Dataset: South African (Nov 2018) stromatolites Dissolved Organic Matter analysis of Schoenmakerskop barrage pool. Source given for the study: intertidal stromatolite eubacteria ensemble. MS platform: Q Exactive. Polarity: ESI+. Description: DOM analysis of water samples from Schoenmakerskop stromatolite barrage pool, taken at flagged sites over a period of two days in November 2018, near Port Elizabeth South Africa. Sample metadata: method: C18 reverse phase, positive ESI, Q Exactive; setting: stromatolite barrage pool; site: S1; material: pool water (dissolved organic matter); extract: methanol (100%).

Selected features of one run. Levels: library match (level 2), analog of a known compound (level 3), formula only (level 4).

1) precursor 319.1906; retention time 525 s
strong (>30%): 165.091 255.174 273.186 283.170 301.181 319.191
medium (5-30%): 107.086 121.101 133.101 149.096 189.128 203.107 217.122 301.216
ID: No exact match. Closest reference: 3,8,12,16-tetramethyl-7,18-dioxatricyclo[13.3.0.06,8]octadeca-2,11,15-trien-17-one, CC1=CCCC2(C)OC2CCC(C)=CC2OC(=O)C(C)=C2CC1 ([M+H]+ 317.2111), shifted by +1.9793 (+O -CH2). Ion C19H27O4+, neutral C19H26O4. The link is tentative.
Fragment ions: 107.086: C8H11+; 121.101: C9H13+; 133.101: C10H13+; 149.096: C10H13O+; 165.091: C10H13O2+; 189.128: C13H17O+; 203.107: C13H15O2+; 255.174: C18H23O+ (CH2O2 + H2O lost); 273.186: C18H25O2+ (CH2O2 lost); 283.170: C19H23O2+ (2 H2O lost); 319.191: C19H27O4+ (precursor)

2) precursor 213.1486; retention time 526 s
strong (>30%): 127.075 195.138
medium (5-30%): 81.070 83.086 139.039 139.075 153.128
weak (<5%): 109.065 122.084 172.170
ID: Composition C12H21O3+; not identified further.
Fragment ions: 81.070: C6H9+; 83.086: C6H11+; 109.065: C7H9O+; 127.075: C7H11O2+ (C5H10O lost); 139.075: C8H11O2+ (C4H10O lost); 153.128: C10H17O+ (C2H4O2 lost); 195.138: C12H19O2+ (H2O lost)

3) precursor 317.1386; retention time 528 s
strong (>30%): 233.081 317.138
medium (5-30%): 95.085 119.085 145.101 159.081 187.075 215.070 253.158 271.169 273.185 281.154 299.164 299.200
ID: Composition C18H21O5+; not identified further.
Fragment ions: 95.085: C7H11+; 119.085: C9H11+; 145.101: C11H13+; 159.081: C11H11O+; 187.075: C12H11O2+; 215.070: C13H11O3+; 233.081: C13H13O4+ (C5H8O lost); 317.138: C18H21O5+ (precursor)

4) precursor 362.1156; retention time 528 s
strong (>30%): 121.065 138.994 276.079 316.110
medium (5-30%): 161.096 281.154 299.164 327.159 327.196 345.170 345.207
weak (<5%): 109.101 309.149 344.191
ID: Tentative: bezafibrate (C19H20ClNO4, [M+H]+), CC(C)(Oc1ccc(CCNC(=O)c2ccc(Cl)cc2)cc1)C(=O)O, or a close isomer. (Benzene and substituted derivatives).
Fragment ions: 121.065: C8H9O+; 138.994: C7H4ClO+; 161.096: C11H13O+; 276.079: C15H15ClNO2+ (C4H6O2 lost); 316.110: C18H19ClNO2+ (CH2O2 lost)

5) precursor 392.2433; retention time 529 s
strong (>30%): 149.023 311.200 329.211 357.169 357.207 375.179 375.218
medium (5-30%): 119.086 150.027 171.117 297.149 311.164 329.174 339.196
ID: C22H34NO5+; most likely C22H30O5 as [M+NH4]+. No structure assigned.
Fragment ions: 119.086: C9H11+; 149.023: C8H5O3+; 171.117: C13H15+; 297.149: C19H21O3+ (C3H13NO2 lost); 311.164: C20H23O3+ (C2H11NO2 lost); 311.200: C21H27O2+ (CH7NO3 lost); 329.174: C20H25O4+ (C2H9NO lost); 329.211: C21H29O3+ (CH5NO2 lost); 339.196: C22H27O3+ (2 H2O + NH3 lost); 357.207: C22H29O4+ (H2O + NH3 lost)

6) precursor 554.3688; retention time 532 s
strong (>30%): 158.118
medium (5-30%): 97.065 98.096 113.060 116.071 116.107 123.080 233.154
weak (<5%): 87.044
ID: C30H52NO8+; most likely C30H51NO8 as [M+H]+. No structure assigned. Likely class: Organooxygen compounds.
Fragment ions: 87.044: C4H7O2+; 97.065: C6H9O+; 98.096: C6H12N+; 113.060: C6H9O2+; 116.071: C5H10NO2+; 116.107: C6H14NO+; 123.080: C8H11O+; 158.118: C8H16NO2+; 233.154: C15H21O2+
Structure candidates, most likely first: 0.25 CCC1OC(=O)C(C)=CC(C)C(OC2OC(C)CC(N(C)C)C2O)C(C)(OC)CC(C)C(=O)C(C)=CC1(C)O as [M+H]+; 0.06 CCC1OC(=O)C(C)C(O)C(C)C(OC2OC(C)CC(N(C)C)C2O)C(C)(OC)CC(C)C(=O)C(C)=CC1(C)O as [M+H-H2O]+; 0.06 CCC1OC(=O)C(C)C(O)C(C)C(OC2OC(C)CC(N(C)C)C2O)C(C)(OC)CC(C)=C2OC1(C)C=C2C as [M+H]+; 0.03 CCC1OC(=O)C(C)C(=O)C(C)C(OC2OC(C)CC(N(C)C)C2O)C(C)(OC)CC(C)C(=O)C(C)=CC1C as [M+H]+ (in silico); 0.60 not listed

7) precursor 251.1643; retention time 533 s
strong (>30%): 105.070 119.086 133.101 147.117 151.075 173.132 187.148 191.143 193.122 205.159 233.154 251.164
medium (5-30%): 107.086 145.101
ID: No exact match. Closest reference: parthenolide, C=C1C(=O)OC2C1CCC(C)=CCCC1(C)OC21 ([M+H]+ 249.1485), shifted by +2.0157 (+H2). So [M+H]+ of C15H22O3. Suggests two more hydrogens (a reduced form). Treat the relationship as a lead only.
Fragment ions: 105.070: C8H9+; 107.086: C8H11+; 119.086: C9H11+; 133.101: C10H13+; 145.101: C11H13+; 147.117: C11H15+; 151.075: C9H11O2+; 173.132: C13H17+ (C2H6O3 lost); 187.148: C14H19+ (CH2O2 + H2O lost); 191.143: C13H19O+ (C2H4O2 lost); 193.122: C12H17O2+ (C3H6O lost); 205.159: C14H21O+ (CH2O2 lost); 233.154: C15H21O2+ (H2O lost); 251.164: C15H23O3+ (precursor)

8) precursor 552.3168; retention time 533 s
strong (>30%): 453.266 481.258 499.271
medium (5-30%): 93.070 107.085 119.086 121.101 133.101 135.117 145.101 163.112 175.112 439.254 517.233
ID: C29H46NO9+; most likely C29H42O9 as [M+NH4]+. No structure assigned.
Fragment ions: 93.070: C7H9+; 107.085: C8H11+; 119.086: C9H11+; 121.101: C9H13+; 133.101: C10H13+; 135.117: C10H15+; 145.101: C11H13+; 163.112: C11H15O+; 175.112: C12H15O+; 481.258: C29H37O6+ (H9NO3 lost)

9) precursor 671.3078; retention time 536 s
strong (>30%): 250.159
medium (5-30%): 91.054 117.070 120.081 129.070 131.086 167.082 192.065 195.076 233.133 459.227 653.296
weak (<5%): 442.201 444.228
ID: C37H43N4O8+; most likely C37H42N4O8 as [M+H]+. No structure assigned.
Fragment ions: 91.054: C7H7+; 117.070: C9H9+; 120.081: C8H10N+; 129.070: C10H9+; 131.086: C10H11+; 167.082: C8H11N2O2+; 192.065: C10H10NO3+; 195.076: C9H11N2O3+; 233.133: C18H17+; 250.159: C18H20N+; 442.201: C28H28NO4+; 444.228: C27H30N3O3+; 459.227: C28H31N2O4+; 653.296: C37H41N4O7+ (H2O lost)

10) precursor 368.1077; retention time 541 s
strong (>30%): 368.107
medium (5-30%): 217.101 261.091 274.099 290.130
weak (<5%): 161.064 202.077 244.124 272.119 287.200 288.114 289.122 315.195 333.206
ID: C16H19FN3O4S+; most likely C16H18FN3O4S as [M+H]+. No structure assigned.
Fragment ions: 161.064: C7H13O2S+; 202.077: C11H9FN3+; 244.124: C14H15FN3+; 261.091: C10H17N2O4S+; 272.119: C15H15FN3O+ (CH4O3S lost); 274.099: C14H13FN3O2+ (C2H6O2S lost); 288.114: C15H15FN3O2+ (CH4O2S lost); 289.122: C15H16FN3O2+•; 290.130: C15H17FN3O2+ (CH2O2S lost); 368.107: C16H19FN3O4S+ (precursor)
Structure candidates for C16H18FN3O4S [M+H]+, most likely first: 0.28 CC(C)c1nc(N(C)S(C)(=O)=O)nc(-c2ccc(F)cc2)c1C(=O)O; 0.72 not listed

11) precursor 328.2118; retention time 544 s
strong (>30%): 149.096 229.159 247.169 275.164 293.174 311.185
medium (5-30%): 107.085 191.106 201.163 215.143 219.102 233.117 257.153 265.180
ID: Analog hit: Isolactarorufin | CC1(C)CC2C(C1)C(C)(O)C13CC1(COC3=O)C2O | [M+NH4]+ | delta +44.0262 | +C2H4O. Ion C17H30NO5+, neutral C17H26O5. The link is tentative.
Fragment ions: 107.085: C8H11+; 149.096: C10H13O+; 215.143: C15H19O+; 229.159: C16H21O+ (CH9NO4 lost); 247.169: C16H23O2+ (CH7NO3 lost); 257.153: C17H21O2+ (H9NO3 lost); 265.180: C16H25O3+ (CH5NO2 lost); 275.164: C17H23O3+ (2 H2O + NH3 lost); 293.174: C17H25O4+ (H2O + NH3 lost); 311.185: C17H27O5+ (NH3 lost)

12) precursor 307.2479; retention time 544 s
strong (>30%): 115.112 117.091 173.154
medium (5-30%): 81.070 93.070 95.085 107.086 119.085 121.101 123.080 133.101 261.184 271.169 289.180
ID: C16H35O5+; most likely C16H34O5 as [M+H]+. No structure assigned. Likely class: Organooxygen compounds.
Fragment ions: 81.070: C6H9+; 93.070: C7H9+; 95.085: C7H11+; 107.086: C8H11+; 115.112: C7H15O+; 117.091: C6H13O2+; 119.085: C9H11+; 121.101: C9H13+; 123.080: C8H11O+; 133.101: C10H13+; 173.154: C10H21O2+
